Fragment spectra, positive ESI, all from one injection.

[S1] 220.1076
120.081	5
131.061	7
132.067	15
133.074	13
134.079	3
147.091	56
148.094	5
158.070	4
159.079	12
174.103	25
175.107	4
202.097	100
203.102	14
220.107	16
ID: C11H14N3O2+; most likely C11H13N3O2 as [M+H]+. No structure assigned. RT = 1.7 min.
Assigned peaks: 220.107 C11H14N3O2+ precursor; 202.097 C11H12N3O+; 174.103 C10H12N3+; 158.070 C9H8N3+; 147.091 C9H11N2+; 132.067 C8H8N2+•; 120.081 C8H10N+

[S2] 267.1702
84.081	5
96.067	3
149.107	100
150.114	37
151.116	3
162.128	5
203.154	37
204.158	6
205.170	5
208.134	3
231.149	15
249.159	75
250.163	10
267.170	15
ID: C14H23N2O3+ fits the precursor and fragments; [M+H]+ of C14H22N2O3. Structure not assigned. RT = 1.7 min.
Assigned peaks: 267.170 C14H23N2O3+ precursor; 249.159 C14H21N2O2+; 231.149 C14H19N2O+; 205.170 C13H21N2+; 203.154 C13H19N2+; 162.128 C11H16N+; 149.107 C9H13N2+; 84.081 C5H10N+

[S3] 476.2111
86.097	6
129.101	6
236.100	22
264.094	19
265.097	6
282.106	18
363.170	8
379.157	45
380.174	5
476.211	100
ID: C20H31N5NaO7+; most likely C20H31N5O7 as [M+Na]+. No structure assigned. Likely class: Polypeptides. RT = 1.8 min.
Assigned peaks: 476.211 C20H31N5NaO7+ precursor; 380.174 C20H22N5O3+; 379.157 C15H24N4NaO6+; 236.100 C9H15N3NaO3+; 86.097 C5H12N+
Possible structures for C20H31N5O7 [M+Na]+ (probability): NC(=O)CCC(NC(=O)C1CC(O)CN1)C(=O)N1CCCC1C(=O)N1CCCC1C(=O)O (in silico): 0.11; CC(=O)NC(C)C(=O)NC(CCC(N)=O)C(=O)N1CCCC1C(=O)N1CCCC1C(=O)O (in silico): 0.06; none of these: 0.83

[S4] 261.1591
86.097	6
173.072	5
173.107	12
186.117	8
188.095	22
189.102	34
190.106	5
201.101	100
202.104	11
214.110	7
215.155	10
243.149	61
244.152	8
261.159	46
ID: The ion is C15H21N2O2+. RT = 1.9 min.
Assigned peaks: 261.159 C15H21N2O2+ precursor; 243.149 C15H19N2O+; 215.155 C14H19N2+; 201.101 C12H13N2O+; 189.102 C11H13N2O+; 188.095 C11H12N2O+•; 173.107 C11H13N2+; 86.097 C5H12N+

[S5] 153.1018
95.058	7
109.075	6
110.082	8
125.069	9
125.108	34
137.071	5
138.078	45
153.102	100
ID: C8H13N2O+; most likely C8H12N2O as [M+H]+. No structure assigned. RT = 2.0 min.
Assigned peaks: 153.102 C8H13N2O+ precursor; 138.078 C7H10N2O+•; 137.071 C7H9N2O+; 125.108 C7H13N2+
Possible structures for C8H12N2O [M+H]+ (probability): 2-isopropyl-3-methoxypyrazine, COc1nccnc1C(C)C: 0.41; 2-Isopropyl-5-methoxypyrazine, COc1cnc(C(C)C)cn1: 0.18; 2-isopropyl-6-methoxypyrazine, COc1cncc(C(C)C)n1: 0.15; none of these: 0.26

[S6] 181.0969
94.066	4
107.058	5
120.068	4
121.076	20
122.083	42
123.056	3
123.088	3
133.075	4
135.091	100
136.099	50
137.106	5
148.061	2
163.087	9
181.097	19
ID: The ion is C9H13N2O2+. RT = 2.5 min.
Assigned peaks: 181.097 C9H13N2O2+ precursor; 163.087 C9H11N2O+; 136.099 C8H12N2+•; 135.091 C8H11N2+; 133.075 C8H9N2+; 122.083 C7H10N2+•; 121.076 C7H9N2+

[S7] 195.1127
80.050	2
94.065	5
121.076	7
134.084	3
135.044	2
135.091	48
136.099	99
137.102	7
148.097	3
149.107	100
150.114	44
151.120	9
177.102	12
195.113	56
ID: C10H15N2O2+; most likely C10H14N2O2 as [M+H]+. No structure assigned. RT = 2.5 min.
Assigned peaks: 195.113 C10H15N2O2+ precursor; 177.102 C10H13N2O+; 149.107 C9H13N2+; 136.099 C8H12N2+•; 135.091 C8H11N2+; 121.076 C7H9N2+; 94.065 C6H8N+

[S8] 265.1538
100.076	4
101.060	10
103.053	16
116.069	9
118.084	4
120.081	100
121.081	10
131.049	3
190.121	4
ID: C14H21N2O3+; most likely C14H20N2O3 as [M+H]+. No structure assigned. Likely class: Carboxylic acids and derivatives. RT = 2.6 min.
Assigned peaks: 120.081 C8H10N+; 103.053 C8H7+; 101.060 C5H9O2+; 100.076 C5H10NO+

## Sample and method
Source given for the study: food metagenome
Instrument: maXis
Method: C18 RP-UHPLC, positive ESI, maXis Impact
Material: ground meat
Extract: ethanol-water (19:1)
Strain: Empire brand, raised without antibiotics
Project: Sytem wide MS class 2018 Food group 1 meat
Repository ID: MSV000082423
